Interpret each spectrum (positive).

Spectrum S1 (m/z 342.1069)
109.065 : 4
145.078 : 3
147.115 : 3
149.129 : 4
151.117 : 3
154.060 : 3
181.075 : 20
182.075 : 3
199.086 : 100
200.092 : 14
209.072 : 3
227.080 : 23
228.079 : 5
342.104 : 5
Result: C17H16N3O5+; most likely C17H15N3O5 as [M+H]+. No structure assigned. (p = 0.97). Retention time: 8.3 min.
Peak assignments: 181.075 C12H9N2+ | 199.086 C12H11N2O+ | 227.080 C13H11N2O2+ | 342.104 precursor
Ranked candidates for C17H15N3O5 [M+H]+: Cc1nc(C(=O)NC(CC(=O)O)C(=O)O)cc2c1[nH]c1ccccc12 (in silico), p=0.22 | none of these, p=0.78

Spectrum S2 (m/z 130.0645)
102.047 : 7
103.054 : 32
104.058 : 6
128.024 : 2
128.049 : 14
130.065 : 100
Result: Composition C9H8N+; not identified further. (p = 0.98). Retention time: 7.8 min.
Peak assignments: 103.054 C8H7+ loss of HCN | 130.065 precursor

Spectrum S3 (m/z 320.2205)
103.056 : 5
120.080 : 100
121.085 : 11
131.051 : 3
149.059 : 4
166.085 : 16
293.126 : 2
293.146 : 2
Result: [M+H]+ of Phe-C10:0 (C19H29NO3); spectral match. CCCCCCCCCC(=O)NC(Cc1ccccc1)C(=O)O. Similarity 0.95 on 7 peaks. Retention time: 9.4 min.
Peak assignments: 120.080 C8H10N+ phenylalanine immonium | 149.059 C9H9O2+ | 166.085 C9H12NO2+

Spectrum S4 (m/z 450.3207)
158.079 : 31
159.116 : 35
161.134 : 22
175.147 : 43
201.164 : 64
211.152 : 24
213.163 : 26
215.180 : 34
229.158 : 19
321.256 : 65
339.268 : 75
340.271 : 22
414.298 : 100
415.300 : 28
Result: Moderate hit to Glycoursodeoxycholic acid, OC1CCC2(C)C(C1)CC(O)C1C2CCC2(C)C(C(C)CCC(=O)NCC(=O)O)CCC12; C26H43NO5 as [M+H]+. The formula is firmer than the structure. The spectrum does not separate it from glycodeoxycholic acid (CC(CCC(=O)NCC(=O)O)C1CCC2C3CCC4CC(O)CCC4(C)C3CC(O)C12C). Retention time: 8.5 min.
Peak assignments: 159.116 C12H15+ | 175.147 C13H19+ | 201.164 C15H21+ | 213.163 C16H21+ | 229.158 C16H21O+ | 321.256 C24H33+ | 339.268 C24H35O+ | 414.298 C26H40NO3+ loss of 2 H2O

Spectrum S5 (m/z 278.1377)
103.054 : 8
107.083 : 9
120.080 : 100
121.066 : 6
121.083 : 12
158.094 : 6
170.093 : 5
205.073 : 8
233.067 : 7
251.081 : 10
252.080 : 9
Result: C15H20NO4+; most likely C15H19NO4 as [M+H]+. No structure assigned. Likely class: Carboxylic acids and derivatives. (p = 0.91). Retention time: 8.6 min.
Peak assignments: 103.054 C8H7+ | 120.080 C8H10N+
Ranked candidates for C15H19NO4 [M+H]+: 2-(5-oxohexanoylamino)-3-phenylpropanoic acid, CC(=O)CCCC(=O)NC(Cc1ccccc1)C(=O)O, p=0.24 | CCCC(=O)CC(=O)NC(Cc1ccccc1)C(=O)O (in silico), p=0.03 | none of these, p=0.73

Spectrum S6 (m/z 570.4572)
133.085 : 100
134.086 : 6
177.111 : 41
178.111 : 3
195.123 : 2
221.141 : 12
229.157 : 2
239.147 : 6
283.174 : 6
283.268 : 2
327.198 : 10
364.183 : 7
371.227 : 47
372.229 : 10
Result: C29H64NO9+; most likely C29H60O9 as [M+NH4]+. No structure assigned. (p = 0.90). Retention time: 9.4 min.
Peak assignments: 133.085 C6H13O3+ | 177.111 C8H17O4+ | 221.141 C13H19NO2+• | 283.174 C12H27O7+ | 327.198 C14H31O8+ | 371.227 C16H35O9+
Ranked candidates for C29H60O9 [M+NH4]+: CCCCCCCCCCCC(C)OCCOCCOCCOCCOCCOCCOCCOCCO, p=0.27 | CCCCCCCCCCCCCOCCOCCOCCOCCOCCOCCOCCOCCO, p=0.18 | none of these, p=0.55

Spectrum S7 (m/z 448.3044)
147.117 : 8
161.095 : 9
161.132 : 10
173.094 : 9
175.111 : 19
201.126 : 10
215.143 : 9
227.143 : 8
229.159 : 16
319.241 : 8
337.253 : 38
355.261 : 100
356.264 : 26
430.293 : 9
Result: Composition C26H42NO5+; not identified further. Likely class: Steroids and steroid derivatives. (p = 1.00). Retention time: 7.7 min.
Peak assignments: 161.095 C11H13O+ | 161.132 C12H17+ | 175.111 C12H15O+ | 201.126 C14H17O+ | 215.143 C15H19O+ | 227.143 C16H19O+ | 319.241 C24H31+ | 337.253 C24H33O+ | 355.261 C24H35O2+ loss of C2H7NO3 | 430.293 C26H40NO4+ loss of H2O

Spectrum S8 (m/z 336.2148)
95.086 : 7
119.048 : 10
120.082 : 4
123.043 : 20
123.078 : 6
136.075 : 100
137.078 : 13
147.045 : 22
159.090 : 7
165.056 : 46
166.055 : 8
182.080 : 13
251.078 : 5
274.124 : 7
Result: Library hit: C10:0 N-Acyl Tyrosine; C19H29NO4; [M+H]+; CCCCCCCCCC(=O)NC(Cc1ccc(O)cc1)C(=O)O. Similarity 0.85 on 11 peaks. Retention time: 8.2 min.
Peak assignments: 123.043 C7H7O2+ | 136.075 C8H10NO+ tyrosine immonium | 165.056 C12H7N+• | 182.080 C9H12NO3+

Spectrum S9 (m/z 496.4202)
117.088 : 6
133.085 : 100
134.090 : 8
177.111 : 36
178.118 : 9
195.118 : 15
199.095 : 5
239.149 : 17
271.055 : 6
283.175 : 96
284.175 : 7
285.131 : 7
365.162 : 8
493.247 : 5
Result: C26H58NO7+; most likely C26H54O7 as [M+NH4]+. No structure assigned. Likely class: Organooxygen compounds. (p = 0.91). Retention time: 9.8 min.
Peak assignments: 199.095 C10H15O4+ | 283.175 C12H27O7+
Ranked candidates for C26H54O7 [M+NH4]+: 3,6,9,12,15,18-Hexaoxadotriacontan-1-ol, CCCCCCCCCCCCCCOCCOCCOCCOCCOCCOCCO, p=0.43 | CCCCCCCCCCCCC(C)OCCOCCOCCOCCOCCOCCO (in silico), p=0.07 | none of these, p=0.50

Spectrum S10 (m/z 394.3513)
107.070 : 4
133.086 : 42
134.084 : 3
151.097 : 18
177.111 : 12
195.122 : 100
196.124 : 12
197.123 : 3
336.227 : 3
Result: C21H48NO5+; most likely C21H44O5 as [M+NH4]+. No structure assigned. (p = 0.96). Retention time: 9.5 min.
Peak assignments: 107.070 C4H11O3+ | 195.122 C8H19O5+
Ranked candidates for C21H44O5 [M+NH4]+: 2-[2-[2-(2-tridecoxyethoxy)ethoxy]ethoxy]ethanol, CCCCCCCCCCCCCOCCOCCOCCOCCO, p=0.43 | 2-[2-[2-(2-tridecan-7-yloxyethoxy)ethoxy]ethoxy]ethanol, CCCCCCC(CCCCCC)OCCOCCOCCOCCO, p=0.03 | CCCCCCCCCCCC(C)OCCOCCOCCOCCO (in silico), p=0.03 | none of these, p=0.51

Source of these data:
Species: Staphylococcus aureus
Instrument: maXis
This injection: strain: JE2; medium: BHI liquid medium; treatment: monoculture; setting: anaerobic culture; material: culture supernatant XAD16 extract; method: C18 reversed phase, ESI positive, maXis Q-TOF
Title: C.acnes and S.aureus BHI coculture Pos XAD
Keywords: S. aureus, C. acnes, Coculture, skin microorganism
